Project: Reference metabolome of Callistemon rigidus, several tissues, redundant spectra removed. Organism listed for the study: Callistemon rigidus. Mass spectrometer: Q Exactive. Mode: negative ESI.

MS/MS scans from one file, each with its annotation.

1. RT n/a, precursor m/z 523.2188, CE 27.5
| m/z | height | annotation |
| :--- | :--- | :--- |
| 523.2192 | 100 | C26H35O11- precursor |
| 137.0245 | 49 | C7H5O3- |
| 169.0144 | 28 | C7H5O5- |
| 125.0247 | 24 | C6H5O3- |
| 61.9883 | 19 |  |
| 123.0090 | 18 |  |
| 93.0346 | 17 | C6H5O- |
| 151.0037 | 10 |  |
| 209.0825 | 7 | C11H13O4- |
| 139.0038 | 6 |  |
| 59.0137 | 5 | C2H3O2- |
| 179.0351 | 4 | C9H7O4- |
| 168.0067 | 4 |  |
| 313.0576 | 4 | C13H13O9- |
| 71.0139 | 4 | C3H3O2- |
| 107.0142 | 4 |  |
| 165.0924 | 3 | C10H13O2- |
| 140.0123 | 3 |  |
What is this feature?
Ion formula C26H35O11-; adduct and structure open. Estimated probability 0.98.

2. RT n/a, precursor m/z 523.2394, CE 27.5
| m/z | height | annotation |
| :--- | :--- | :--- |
| 523.2388 | 100 | C23H39O13- precursor |
| 108.0218 | 54 | C6H4O2-• |
| 59.0138 | 44 | C2H3O2- |
| 219.0663 | 40 | C12H11O4- |
| 183.1026 | 39 | C10H15O3- |
| 139.1130 | 34 | C9H15O- |
| 123.0452 | 31 | C7H7O2- |
| 361.1266 | 23 |  |
| 155.1078 | 22 | C9H15O2- |
| 71.0138 | 17 | C3H3O2- |
| 199.0979 | 16 | C10H15O4- |
| 109.0300 | 13 | C6H5O2- |
| 68.9971 | 12 |  |
| 152.0117 | 12 | C7H4O4-• |
| 343.1178 | 11 |  |
| 225.1129 | 11 | C12H17O4- |
| 101.0243 | 10 | C4H5O3- |
| 181.1235 | 9 | C11H17O2- |
What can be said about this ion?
Tentative composition C23H39O13-. Estimated probability 0.84.

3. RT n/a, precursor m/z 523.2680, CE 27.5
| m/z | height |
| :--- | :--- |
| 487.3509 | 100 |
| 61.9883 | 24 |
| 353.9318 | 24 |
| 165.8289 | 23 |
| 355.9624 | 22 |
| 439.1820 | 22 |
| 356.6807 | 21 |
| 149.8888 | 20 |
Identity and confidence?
Not annotated.

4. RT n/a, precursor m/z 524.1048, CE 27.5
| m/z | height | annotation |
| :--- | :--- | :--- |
| 461.1090 | 100 |  |
| 314.0430 | 71 | C16H10O7-• |
| 315.0508 | 61 | C16H11O7- |
| 59.0139 | 33 | C2H3O2- |
| 285.0405 | 31 | C15H9O6- |
| 137.0611 | 29 | C8H9O2- |
| 71.0139 | 27 | C3H3O2- |
| 61.9884 | 25 |  |
| 101.0247 | 16 | C4H5O3- |
| 269.0466 | 15 | C15H9O5- |
| 85.0297 | 11 | C4H5O2- |
| 375.2771 | 11 |  |
| 113.0249 | 11 | C5H5O3- |
| 169.0143 | 10 | C7H5O5- |
| 376.2820 | 10 |  |
| 183.1028 | 10 | C10H15O3- |
| 121.0296 | 10 | C7H5O2- |
| 209.0822 | 9 | C11H13O4- |
Identity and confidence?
Formula only (level 4): ion C22H22NO14-; adduct uncertain.

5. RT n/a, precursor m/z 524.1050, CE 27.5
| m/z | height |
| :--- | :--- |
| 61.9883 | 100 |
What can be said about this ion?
Formula only (level 4): ion C22H22NO14-; adduct uncertain.

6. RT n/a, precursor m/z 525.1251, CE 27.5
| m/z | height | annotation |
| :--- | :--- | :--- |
| 525.1250 | 100 | C23H25O14- precursor |
| 169.0144 | 75 | C7H5O5- |
| 125.0246 | 42 | C6H5O3- |
| 123.0090 | 39 |  |
| 151.0037 | 25 |  |
| 211.0612 | 23 | C10H11O5- |
| 153.0559 | 19 | C8H9O3- |
| 211.0254 | 15 | C9H7O6- |
| 107.0141 | 12 |  |
| 225.0765 | 12 | C11H13O5- |
| 209.0452 | 12 | C10H9O5- |
| 71.0139 | 11 | C3H3O2- |
| 153.0194 | 11 | C7H5O4- |
| 139.0038 | 10 |  |
| 313.0560 | 10 | C13H13O9- |
| 153.0922 | 9 | C9H13O2- |
| 59.0138 | 9 | C2H3O2- |
| 197.0818 | 9 | C10H13O4- |
What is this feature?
Ion formula C23H25O14-; adduct and structure open. Estimated probability 0.99.

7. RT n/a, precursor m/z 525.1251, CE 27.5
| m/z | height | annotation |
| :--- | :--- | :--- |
| 481.1358 | 100 | C22H25O12- (loss of CO2) |
| 169.0144 | 83 | C7H5O5- |
| 125.0246 | 70 | C6H5O3- |
| 525.1255 | 35 | C23H25O14- precursor |
| 313.0569 | 20 | C13H13O9- |
| 107.0140 | 15 |  |
| 123.0089 | 14 |  |
| 167.0715 | 13 | C9H11O3- |
| 140.0118 | 10 |  |
| 137.0244 | 9 | C7H5O3- |
| 168.0064 | 9 |  |
| 139.0038 | 9 |  |
| 151.0039 | 8 |  |
| 152.0480 | 7 |  |
| 111.0088 | 7 | C5H3O3- |
| 167.0351 | 7 | C8H7O4- |
| 482.1407 | 6 |  |
| 507.1135 | 6 | C23H23O13- (loss of H2O) |
What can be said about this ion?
Ion formula C23H25O14-; adduct and structure open. Estimated probability 0.99.

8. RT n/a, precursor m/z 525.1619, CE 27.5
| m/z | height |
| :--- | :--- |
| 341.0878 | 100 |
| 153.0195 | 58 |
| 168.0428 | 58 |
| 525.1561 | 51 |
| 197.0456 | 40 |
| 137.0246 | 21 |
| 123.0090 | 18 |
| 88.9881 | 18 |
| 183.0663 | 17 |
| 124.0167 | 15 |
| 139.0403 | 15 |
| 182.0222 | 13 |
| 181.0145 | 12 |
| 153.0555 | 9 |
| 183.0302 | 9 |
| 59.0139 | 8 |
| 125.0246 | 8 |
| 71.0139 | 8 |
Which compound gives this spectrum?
Unknown.

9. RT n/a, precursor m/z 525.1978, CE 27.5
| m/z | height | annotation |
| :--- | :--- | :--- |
| 525.1982 | 100 | C25H33O12- precursor |
| 152.0116 | 78 | C7H4O4-• |
| 108.0218 | 66 | C6H4O2-• |
| 109.0297 | 41 | C6H5O2- |
| 153.0195 | 22 | C7H5O4- |
| 315.0728 | 9 | C13H15O9- |
| 183.1391 | 8 | C11H19O2- |
| 195.0664 | 8 | C10H11O4- |
| 164.0483 | 8 |  |
| 507.1902 | 8 |  |
| 165.1287 | 6 | C11H17O- |
| 481.2077 | 5 | C24H33O10- (loss of CO2) |
| 179.0709 | 4 | C10H11O3- |
| 61.9881 | 4 |  |
| 59.0137 | 4 | C2H3O2- |
| 113.0242 | 4 | C5H5O3- |
| 327.1236 | 3 | C19H19O5- |
| 85.0295 | 3 | C4H5O2- |
Identity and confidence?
C25H33O12-; most likely C25H34O12 as [M-H]-. No structure assigned. Estimated probability 0.98.

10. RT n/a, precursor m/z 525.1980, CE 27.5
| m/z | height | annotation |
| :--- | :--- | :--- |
| 123.0454 | 100 | C7H7O2- |
| 525.1979 | 56 | C25H33O12- precursor |
| 345.1187 | 50 | C15H21O9- |
| 165.0559 | 19 | C9H9O3- |
| 59.0139 | 16 | C2H3O2- |
| 122.0376 | 15 | C7H6O2-• |
| 164.0480 | 10 | C9H8O3-• |
| 147.0453 | 9 | C9H7O2- |
| 71.0139 | 8 | C3H3O2- |
| 89.0245 | 7 | C3H5O3- |
| 101.0246 | 5 | C4H5O3- |
| 183.0665 | 5 | C9H11O4- |
| 113.0248 | 4 | C5H5O3- |
Annotation?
C25H33O12-; most likely C25H34O12 as [M-H]-. No structure assigned. Estimated probability 1.00.
Possible structures for C25H34O12 [M-H]- (probability): COc1cc(CC(CO)Oc2ccc(CC(O)COC3OC(CO)C(O)C(O)C3O)cc2O)ccc1O (in silico), p=0.12 | COc1cc(CC(CO)OC(COC2OC(CO)C(O)C(O)C2O)Cc2ccc(O)c(O)c2)ccc1O (in silico), p=0.06 | not listed, p=0.82

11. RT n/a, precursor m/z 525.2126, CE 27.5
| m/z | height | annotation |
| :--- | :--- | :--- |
| 289.0720 | 100 | C15H13O6- |
| 137.0246 | 52 | C7H5O3- |
| 525.2134 | 24 | C29H33O9- precursor |
| 109.0296 | 20 | C6H5O2- |
| 123.0452 | 17 | C7H7O2- |
| 245.0819 | 17 | C14H13O4- |
| 151.0401 | 16 | C8H7O3- |
| 181.0872 | 15 | C10H13O3- |
| 125.0246 | 14 | C6H5O3- |
| 203.0716 | 13 | C12H11O3- |
| 343.1190 | 13 | C19H19O6- |
| 205.0508 | 8 | C11H9O4- |
| 161.0610 | 7 | C10H9O2- |
| 83.0139 | 7 | C4H3O2- |
| 179.0349 | 6 | C9H7O4- |
| 187.0401 | 6 | C11H7O3- |
| 97.0295 | 6 | C5H5O2- |
| 149.0244 | 5 | C8H5O3- |
What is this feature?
C29H33O9-; most likely C29H34O9 as [M-H]-. No structure assigned. Estimated probability 1.00.

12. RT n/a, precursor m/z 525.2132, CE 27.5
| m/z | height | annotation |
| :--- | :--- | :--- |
| 289.0719 | 100 | C15H13O6- |
| 137.0246 | 53 | C7H5O3- |
| 525.2136 | 30 | C29H33O9- precursor |
| 109.0296 | 19 | C6H5O2- |
| 245.0818 | 18 | C14H13O4- |
| 181.0872 | 16 | C10H13O3- |
| 123.0454 | 16 | C7H7O2- |
| 125.0246 | 14 | C6H5O3- |
| 151.0402 | 14 | C8H7O3- |
| 343.1187 | 14 | C19H19O6- |
| 203.0715 | 13 | C12H11O3- |
| 205.0507 | 9 | C11H9O4- |
| 83.0138 | 6 | C4H3O2- |
| 179.0348 | 5 | C9H7O4- |
| 97.0295 | 5 | C5H5O2- |
| 290.0751 | 5 |  |
| 165.0195 | 5 | C8H5O4- |
| 161.0610 | 4 | C10H9O2- |
Best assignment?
C29H33O9-; most likely C29H34O9 as [M-H]-. No structure assigned. Estimated probability 1.00.

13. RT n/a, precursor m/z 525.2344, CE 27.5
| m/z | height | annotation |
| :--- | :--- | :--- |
| 363.1815 | 100 | C20H27O6- |
| 305.1396 | 75 | C17H21O5- |
| 195.0663 | 58 | C10H11O4- |
| 525.2326 | 52 | C26H37O11- precursor |
| 289.0721 | 34 | C15H13O6- |
| 137.0246 | 18 | C7H5O3- |
| 151.0766 | 17 | C9H11O2- |
| 111.0453 | 17 | C6H7O2- |
| 125.0246 | 12 | C6H5O3- |
| 235.0976 | 11 | C13H15O4- |
| 247.0981 | 10 | C14H15O4- |
| 109.0660 | 10 | C7H9O- |
| 57.0345 | 10 | C3H5O- |
| 109.0294 | 8 | C6H5O2- |
| 287.1287 | 8 | C17H19O4- |
| 123.0454 | 8 | C7H7O2- |
| 245.0825 | 7 | C14H13O4- |
| 151.0402 | 7 | C8H7O3- |
What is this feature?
C26H37O11-; most likely C26H38O11 as [M-H]-. No structure assigned. Estimated probability 0.99.

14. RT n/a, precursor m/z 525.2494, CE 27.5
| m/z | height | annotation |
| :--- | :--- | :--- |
| 164.0480 | 100 | C9H8O3-• |
| 289.0721 | 74 | C15H13O6- |
| 179.0715 | 74 | C10H11O3- |
| 149.0245 | 46 | C8H5O3- |
| 137.0246 | 38 | C7H5O3- |
| 135.0454 | 21 | C8H7O2- |
| 123.0454 | 18 | C7H7O2- |
| 109.0296 | 16 | C6H5O2- |
| 151.0401 | 12 | C8H7O3- |
| 181.0872 | 12 | C10H13O3- |
| 245.0819 | 12 | C14H13O4- |
| 345.1703 | 11 | C20H25O5- |
| 327.1602 | 10 | C20H23O4- |
| 125.0246 | 9 | C6H5O3- |
| 203.0716 | 9 | C12H11O3- |
| 343.1182 | 9 | C19H19O6- |
| 148.0532 | 9 |  |
| 121.0298 | 8 | C7H5O2- |
Annotation?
C30H37O8-; most likely C30H38O8 as [M-H]-. No structure assigned. Estimated probability 0.88.

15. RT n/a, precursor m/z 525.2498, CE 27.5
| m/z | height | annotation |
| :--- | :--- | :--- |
| 164.0480 | 100 | C9H8O3-• |
| 179.0715 | 78 | C10H11O3- |
| 149.0245 | 41 | C8H5O3- |
| 135.0453 | 17 | C8H7O2- |
| 327.1601 | 17 | C20H23O4- |
| 121.0297 | 6 | C7H5O2- |
| 148.0531 | 5 |  |
| 165.0530 | 5 |  |
| 175.0765 | 5 | C11H11O2- |
| 345.1705 | 4 | C20H25O5- |
Which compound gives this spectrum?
C30H37O8-; most likely C30H38O8 as [M-H]-. No structure assigned. Estimated probability 0.89.

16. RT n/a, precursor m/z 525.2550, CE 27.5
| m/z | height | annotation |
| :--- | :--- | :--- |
| 333.1919 | 100 | C16H29O7- |
| 59.0138 | 60 | C2H3O2- |
| 71.0138 | 46 | C3H3O2- |
| 465.2343 | 37 |  |
| 131.0352 | 31 | C5H7O4- |
| 101.0245 | 31 | C4H5O3- |
| 161.0456 | 28 | C6H9O5- |
| 113.0246 | 21 | C5H5O3- |
| 85.0296 | 19 | C4H5O2- |
| 89.0245 | 12 | C3H5O3- |
| 73.0295 | 11 | C3H5O2- |
| 99.0089 | 7 | C4H3O3- |
| 125.0247 | 7 | C6H5O3- |
| 83.0140 | 7 | C4H3O2- |
| 159.0298 | 5 | C6H7O5- |
| 167.0717 | 5 |  |
| 334.1954 | 5 |  |
| 137.0247 | 5 |  |
What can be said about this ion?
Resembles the [M+HCOO]- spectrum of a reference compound (CC1OC(OCC2OC(OCC3CCC4CC3C4(C)C)C(O)C(O)C2O)C(O)C(O)C1O, m/z 507.2447); the precursor differs by +H2O. Ion formula C23H41O13-. The link is tentative.

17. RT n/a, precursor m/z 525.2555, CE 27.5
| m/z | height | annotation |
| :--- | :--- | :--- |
| 333.1917 | 100 | C16H29O7- |
| 59.0138 | 70 | C2H3O2- |
| 71.0139 | 39 | C3H3O2- |
| 465.2342 | 31 |  |
| 101.0245 | 30 | C4H5O3- |
| 161.0457 | 27 | C6H9O5- |
| 131.0351 | 24 | C5H7O4- |
| 85.0295 | 21 | C4H5O2- |
| 113.0245 | 19 | C5H5O3- |
| 125.0246 | 14 | C6H5O3- |
| 73.0295 | 13 | C3H5O2- |
| 167.0718 | 13 |  |
| 89.0245 | 10 | C3H5O3- |
| 169.0141 | 8 |  |
| 83.0139 | 6 | C4H3O2- |
| 179.0712 | 6 |  |
| 315.1237 | 6 |  |
| 149.0608 | 6 |  |
What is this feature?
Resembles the [M+HCOO]- spectrum of a known compound (CC1OC(OCC2OC(OCC3CCC4CC3C4(C)C)C(O)C(O)C2O)C(O)C(O)C1O, m/z 507.2447); the precursor differs by +H2O. Ion formula C23H41O13-. Treat the relationship as a lead only.

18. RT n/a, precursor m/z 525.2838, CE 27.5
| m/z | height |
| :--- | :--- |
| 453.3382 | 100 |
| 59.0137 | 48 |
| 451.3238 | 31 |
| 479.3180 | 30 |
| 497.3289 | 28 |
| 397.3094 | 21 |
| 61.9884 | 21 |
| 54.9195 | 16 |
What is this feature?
Unknown.

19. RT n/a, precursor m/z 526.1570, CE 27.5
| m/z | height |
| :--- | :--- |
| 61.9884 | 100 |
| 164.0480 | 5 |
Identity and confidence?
Unassigned.

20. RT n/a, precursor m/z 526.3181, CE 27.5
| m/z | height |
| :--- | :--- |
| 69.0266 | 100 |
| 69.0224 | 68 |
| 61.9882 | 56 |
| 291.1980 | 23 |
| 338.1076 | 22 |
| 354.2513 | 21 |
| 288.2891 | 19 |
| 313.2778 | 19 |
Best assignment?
Unknown.

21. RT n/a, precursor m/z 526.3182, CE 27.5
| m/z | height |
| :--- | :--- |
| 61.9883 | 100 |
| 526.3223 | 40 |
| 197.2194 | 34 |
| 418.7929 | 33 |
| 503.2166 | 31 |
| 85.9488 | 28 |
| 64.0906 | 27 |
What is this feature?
Unassigned.

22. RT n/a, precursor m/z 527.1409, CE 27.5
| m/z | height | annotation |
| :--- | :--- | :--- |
| 527.1408 | 100 | C23H27O14- precursor |
| 169.0143 | 57 | C7H5O5- |
| 138.0324 | 46 | C7H6O3-• |
| 125.0246 | 42 | C6H5O3- |
| 213.0769 | 38 | C10H13O5- |
| 153.0559 | 35 | C8H9O3- |
| 313.0567 | 35 | C13H13O9- |
| 107.0140 | 9 |  |
| 123.0089 | 7 |  |
| 198.0536 | 7 | C9H10O5-• |
| 151.0036 | 6 |  |
| 375.1287 | 5 |  |
| 71.0139 | 4 | C3H3O2- |
| 139.0038 | 4 |  |
| 509.1295 | 4 | C23H25O13- (loss of H2O) |
| 139.0406 | 3 | C7H7O3- |
| 180.0429 | 3 |  |
| 137.0243 | 3 | C7H5O3- |
Identity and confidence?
Ion formula C23H27O14-; adduct and structure open. Estimated probability 1.00.

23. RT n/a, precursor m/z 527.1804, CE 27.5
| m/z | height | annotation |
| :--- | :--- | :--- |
| 527.1808 | 100 | C21H35O13S- precursor |
| 80.9652 | 52 | HO3S- |
| 225.0070 | 16 | C6H9O7S- |
| 94.9809 | 15 | CH3O3S- |
| 164.9862 | 11 | C4H5O5S- |
| 79.9575 | 9 |  |
| 71.0138 | 9 | C3H3O2- |
| 73.0294 | 7 | C3H5O2- |
| 209.0818 | 7 | C11H13O4- |
| 136.9920 | 6 | C3H5O4S- |
| 78.9860 | 5 | CH3O2S- |
| 74.9909 | 5 | C2H3OS- |
| 148.9915 | 5 | C4H5O4S- |
| 152.9866 | 5 | C3H5O5S- |
| 134.9758 | 4 | C3H3O4S- |
| 139.0400 | 4 | C7H7O3- |
| 123.0454 | 4 | C7H7O2- |
| 87.0088 | 4 | C3H3O3- |
What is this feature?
C21H35O13S-; most likely C21H36O13S as [M-H]-. No structure assigned. Estimated probability 0.95.

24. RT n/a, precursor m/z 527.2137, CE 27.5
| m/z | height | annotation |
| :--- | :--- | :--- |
| 527.2135 | 100 | C25H35O12- precursor |
| 124.0167 | 91 | C6H4O3-• |
| 139.0402 | 59 | C7H7O3- |
| 183.1028 | 37 | C10H15O3- |
| 59.0139 | 27 | C2H3O2- |
| 139.1131 | 17 | C9H15O- |
| 123.0090 | 17 |  |
| 125.0247 | 15 | C6H5O3- |
| 225.1133 | 13 | C12H17O4- |
| 509.2037 | 8 | C25H33O11- (loss of H2O) |
| 243.1240 | 7 | C12H19O5- |
| 73.0295 | 6 | C3H5O2- |
| 181.1236 | 6 | C11H17O2- |
| 83.0139 | 5 | C4H3O2- |
| 71.0138 | 5 | C3H3O2- |
What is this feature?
C25H35O12-; most likely C25H36O12 as [M-H]-. No structure assigned. Estimated probability 0.98.

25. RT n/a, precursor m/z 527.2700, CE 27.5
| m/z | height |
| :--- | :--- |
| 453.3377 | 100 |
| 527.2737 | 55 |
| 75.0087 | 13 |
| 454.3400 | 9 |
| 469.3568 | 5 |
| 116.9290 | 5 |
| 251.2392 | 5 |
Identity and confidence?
No annotation.

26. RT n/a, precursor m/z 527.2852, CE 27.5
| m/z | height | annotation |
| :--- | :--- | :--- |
| 527.2851 | 100 | C27H43O10- precursor |
| 277.2173 | 96 | C18H29O2- |
| 113.0246 | 33 | C5H5O3- |
| 85.0296 | 28 | C4H5O2- |
| 249.0616 | 27 | C9H13O8- |
| 75.0088 | 25 | C2H3O3- |
| 71.0139 | 22 | C3H3O2- |
| 59.0138 | 17 | C2H3O2- |
| 99.0089 | 14 | C4H3O3- |
| 72.9931 | 9 | C2HO3- |
| 87.0088 | 9 | C3H3O3- |
| 95.0140 | 7 | C5H3O2- |
| 278.2210 | 6 |  |
| 267.0720 | 5 | C9H15O9- |
| 175.0252 | 5 | C6H7O6- |
| 509.2762 | 4 | C27H41O9- (loss of H2O) |
| 89.0246 | 4 | C3H5O3- |
Which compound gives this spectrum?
Ion formula C27H43O10-; adduct and structure open. Estimated probability 0.99.

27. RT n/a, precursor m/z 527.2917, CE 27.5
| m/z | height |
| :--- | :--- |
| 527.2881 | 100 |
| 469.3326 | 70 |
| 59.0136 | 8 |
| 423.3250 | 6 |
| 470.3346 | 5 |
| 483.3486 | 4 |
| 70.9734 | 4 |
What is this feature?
No confident match or formula.

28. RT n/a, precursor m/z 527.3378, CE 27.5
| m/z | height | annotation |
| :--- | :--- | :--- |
| 527.3370 | 100 | C32H47O6- precursor |
| 75.0088 | 50 | C2H3O3- |
| 451.3215 | 9 | C30H43O3- (loss of C2H4O3) |
| 80.9652 | 9 |  |
| 181.0874 | 3 | C10H13O3- |
| 453.3377 | 2 | C30H45O3- (loss of C2H2O3) |
Annotation?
Ion formula C32H47O6-; adduct and structure open. Estimated probability 0.91.

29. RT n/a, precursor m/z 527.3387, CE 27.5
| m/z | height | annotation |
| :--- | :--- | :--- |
| 527.3379 | 100 | C32H47O6- precursor |
| 59.0138 | 32 | C2H3O2- |
| 421.3115 | 30 | C29H41O2- |
| 481.3331 | 18 | C31H45O4- (loss of CH2O2) |
| 509.3122 | 17 |  |
| 225.1134 | 10 | C12H17O4- |
| 207.1024 | 7 | C12H15O3- |
| 283.1917 | 6 | C16H27O4- |
| 221.1919 | 5 | C15H25O- |
| 181.1232 | 4 | C11H17O2- |
| 181.0870 | 4 | C10H13O3- |
| 265.1811 | 3 | C16H25O3- |
| 467.3192 | 3 |  |
| 303.0870 | 3 | C16H15O6- |
| 219.1025 | 3 | C13H15O3- |
| 422.3165 | 2 |  |
| 439.3224 | 2 | C29H43O3- (loss of C3H4O3) |
| 482.3347 | 2 |  |
What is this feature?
Ion formula C32H47O6-; adduct and structure open. Estimated probability 0.99.
